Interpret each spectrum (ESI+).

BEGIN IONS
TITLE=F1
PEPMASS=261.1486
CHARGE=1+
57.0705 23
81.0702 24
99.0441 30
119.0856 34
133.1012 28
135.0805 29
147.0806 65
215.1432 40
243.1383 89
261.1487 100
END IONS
Peaks explained: 243.1383 C16H19O2+, 215.1432 C15H19O+, 147.0806 C10H11O+, 135.0805 C9H11O+, 119.0856 C9H11+, 99.0441 C5H7O2+. The ion is C16H21O3+. Retention time: 5.2 min.

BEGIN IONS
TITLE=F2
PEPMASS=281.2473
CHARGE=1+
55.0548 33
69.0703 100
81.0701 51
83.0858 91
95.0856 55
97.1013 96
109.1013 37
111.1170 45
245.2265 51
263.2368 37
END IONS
Peaks explained: 97.1013 C7H13+, 95.0856 C7H11+, 83.0858 C6H11+, 69.0703 C5H9+. The ion is C18H33O2+. Likely class: Fatty Acyls. Retention time: 5.3 min.

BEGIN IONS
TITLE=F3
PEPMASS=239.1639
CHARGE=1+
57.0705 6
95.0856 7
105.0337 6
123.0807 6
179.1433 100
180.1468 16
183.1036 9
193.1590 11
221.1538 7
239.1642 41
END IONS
Fragments: 221.1538 C14H21O2+, 193.1590 C13H21O+, 179.1433 C12H19O+, 123.0807 C8H11O+, 105.0337 C7H5O+, 95.0856 C7H11+. The ion is C14H23O3+. Retention time: 5.2 min.

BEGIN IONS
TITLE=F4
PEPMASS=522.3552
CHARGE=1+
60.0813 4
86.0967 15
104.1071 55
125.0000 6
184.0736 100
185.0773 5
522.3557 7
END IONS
Peaks explained: 184.0736 C5H15NO4P+, 104.1071 C5H14NO+, 86.0967 C5H12N+. LPC 18:1, C26H52NO7P, [M+H]+; lysophosphatidylcholine by its class-specific fragments. Retention time: 5.2 min.

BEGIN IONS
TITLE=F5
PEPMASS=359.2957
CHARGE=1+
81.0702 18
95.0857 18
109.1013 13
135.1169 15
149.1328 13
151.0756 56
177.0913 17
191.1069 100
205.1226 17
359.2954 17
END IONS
Assigned ions: 191.1069 C12H15O2+, 151.0756 C9H11O2+, 95.0857 C7H11+, 81.0702 C6H9+. The ion is C24H39O2+. Likely class: Steroids and steroid derivatives. Retention time: 5.3 min.

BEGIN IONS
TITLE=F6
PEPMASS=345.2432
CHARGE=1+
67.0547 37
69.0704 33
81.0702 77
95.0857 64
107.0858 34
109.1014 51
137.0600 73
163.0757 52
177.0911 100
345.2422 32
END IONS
Peaks explained: 177.0911 C11H13O2+, 81.0702 C6H9+. Best ion formula, uncertain: C22H33O3+. Retention time: 5.3 min.

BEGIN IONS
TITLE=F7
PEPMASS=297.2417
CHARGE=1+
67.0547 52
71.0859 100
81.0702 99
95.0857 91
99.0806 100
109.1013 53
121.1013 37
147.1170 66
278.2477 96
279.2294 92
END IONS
Peaks explained: 99.0806 C6H11O+, 71.0859 C5H11+. The ion is C18H33O3+. Retention time: 5.3 min.

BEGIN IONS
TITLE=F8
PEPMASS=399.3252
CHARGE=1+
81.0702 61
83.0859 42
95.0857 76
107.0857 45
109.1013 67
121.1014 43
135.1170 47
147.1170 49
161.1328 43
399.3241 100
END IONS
Fragment formulas: 109.1013 C8H13+, 95.0857 C7H11+. Ion C27H43O2+, likely [M+H-2H2O]+ of C27H46O4; structure open. Likely class: Steroids and steroid derivatives. Retention time: 5.2 min.
Possible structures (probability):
  3beta,7beta-Dihydroxy-5beta-cholestan-26-oic acid, CC(CCCC(C)C1CCC2C3C(O)CC4CC(O)CCC4(C)C3CCC12C)C(=O)O as [M+H-2H2O]+ 0.21
  3-hydroxy-5-cholestenoic acid, CC(CCCC(C)C1CCC2C3CC=C4CC(O)CCC4(C)C3CCC12C)C(=O)O as [M+H-H2O]+ 0.20
  something else 0.59

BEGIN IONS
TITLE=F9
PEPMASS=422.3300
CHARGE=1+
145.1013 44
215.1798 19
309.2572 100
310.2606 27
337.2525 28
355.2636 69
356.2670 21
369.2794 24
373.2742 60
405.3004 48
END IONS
Main product ions: 405.3004 C25H41O4+, 373.2742 C24H37O3+, 355.2636 C24H35O2+, 309.2572 C23H33+. methyl (3alpha)-3-hydroxy-12-oxocholan-24-oate, COC(=O)CCC(C)C1CCC2C3CCC4CC(O)CCC4(C)C3CC(=O)C12C or a close isomer (C25H40O4, [M+NH4]+). Likely class: Steroids and steroid derivatives. Retention time: 5.2 min.
Possible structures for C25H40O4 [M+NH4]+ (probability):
  methyl (3alpha)-3-hydroxy-12-oxocholan-24-oate, COC(=O)CCC(C)C1CCC2C3CCC4CC(O)CCC4(C)C3CC(=O)C12C 0.36
  COC1CCC2(C)C(CCC3C2CC(=O)C2(C)C(C(C)CCC(=O)O)CCC32)C1 0.09
  COC(=O)CCC(C)C1CCC2C3CCC4CCCCC4(C)C3C(O)C(=O)C12C 0.03
  something else 0.52

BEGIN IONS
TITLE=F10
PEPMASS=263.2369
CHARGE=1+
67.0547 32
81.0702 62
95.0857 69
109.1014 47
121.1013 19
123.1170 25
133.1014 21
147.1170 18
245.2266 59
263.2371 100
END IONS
Fragments: 95.0857 C7H11+, 81.0702 C6H9+. The ion is C18H31O+. Likely class: Fatty Acyls. Retention time: 5.3 min.

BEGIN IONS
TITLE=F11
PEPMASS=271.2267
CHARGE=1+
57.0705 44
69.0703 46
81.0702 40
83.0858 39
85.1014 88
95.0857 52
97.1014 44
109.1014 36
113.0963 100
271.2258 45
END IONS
Main product ions: 113.0963 C7H13O+, 95.0857 C7H11+, 85.1014 C6H13+. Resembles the [M+H-H2O]+ spectrum of FA 18:1;O2 (m/z 297.2424); the precursor differs by -C2H2. Ion formula C16H31O3+. Treat the relationship as a lead only. Retention time: 5.2 min.

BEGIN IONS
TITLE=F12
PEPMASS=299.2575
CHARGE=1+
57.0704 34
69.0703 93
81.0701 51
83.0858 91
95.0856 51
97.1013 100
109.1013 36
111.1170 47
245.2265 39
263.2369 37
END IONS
Peaks explained: 97.1013 C7H13+, 83.0858 C6H11+, 69.0703 C5H9+. The ion is C18H35O3+. Retention time: 5.3 min.

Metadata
Species: Rattus norvegicus
Mass spectrometer: Q Exactive
Sample: material: feces
Study: ONR RatStudy
Repository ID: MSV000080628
